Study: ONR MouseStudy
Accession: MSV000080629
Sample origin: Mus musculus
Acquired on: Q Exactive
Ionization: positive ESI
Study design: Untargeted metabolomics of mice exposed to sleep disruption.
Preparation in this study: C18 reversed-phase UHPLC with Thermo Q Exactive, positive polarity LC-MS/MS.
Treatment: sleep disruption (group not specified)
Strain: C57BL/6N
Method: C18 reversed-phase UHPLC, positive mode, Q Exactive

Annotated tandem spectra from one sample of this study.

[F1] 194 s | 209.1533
84.9598, 17
109.0648, 100 C7H9O+
109.1012, 20 C8H13+
125.0961, 14 C8H13O+ (C5H8O lost)
131.0855, 14 C10H11+ (C3H10O2 lost)
135.0804, 36 C9H11O+ (C4H10O lost)
149.0599, 14
173.1325, 17 C13H17+ (2 H2O lost)
191.1430, 48 C13H19O+ (H2O lost)
209.1535, 27 precursor
Identity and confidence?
The ion is C13H21O2+.

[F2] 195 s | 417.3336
70.0654, 9 C4H8N+
72.0811, 44 C4H10N+
81.0701, 11 C6H9+
95.0856, 10 C7H11+
109.1012, 8 C8H13+
167.0702, 15 C9H11O3+
181.0499, 10 C9H9O4+
381.3105, 10 C22H41N2O3+ (2 H2O lost)
399.3208, 13 C22H43N2O4+ (H2O lost)
417.3323, 100 precursor
What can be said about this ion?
The ion is C22H45N2O5+.

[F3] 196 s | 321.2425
69.0703, 39 C5H9+
81.0701, 59 C6H9+
93.0698, 29 C7H9+
95.0493, 40 C6H7O+
95.0856, 47 C7H11+
105.0336, 41
109.0648, 100 C7H9O+
109.1011, 43 C8H13+
121.1014, 34 C9H13+
123.1170, 34 C9H15+
Which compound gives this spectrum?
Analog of Walleminone (C=C1CC(O)C(O)C(C)C(=O)CC2C1CC2(C)C); mass difference +68.0626, +C5H8. Likely C20H32O3, observed as [M+H]+. The formula is firmer than the structure.

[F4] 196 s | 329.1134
124.0756, 23 C7H10NO+
204.0655, 39 C11H10NO3+
251.0816, 16 C15H11N2O2+ (C2H6O3 lost)
265.0969, 25 C16H13N2O2+ (CH2O2 + H2O lost)
283.1071, 23 C16H15N2O3+ (CH2O2 lost)
293.0914, 73 C17H13N2O3+ (2 H2O lost)
294.0945, 15
311.1017, 100 C17H15N2O4+ (H2O lost)
312.1053, 25
329.1117, 17 precursor
Identity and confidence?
C17H17N2O5+; most likely C17H16N2O5 as [M+H]+. No structure assigned.

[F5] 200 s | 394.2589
67.0546, 8 C5H7+
70.0654, 7 C4H8N+
72.0811, 18 C4H10N+
81.0700, 11 C6H9+
86.0966, 8 C5H12N+
95.0857, 6 C7H11+
118.1227, 9 C6H16NO+
277.2158, 9 C18H29O2+
377.2814, 8
394.2576, 100 precursor
Annotation?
Ion formula probably C22H36NO5+.
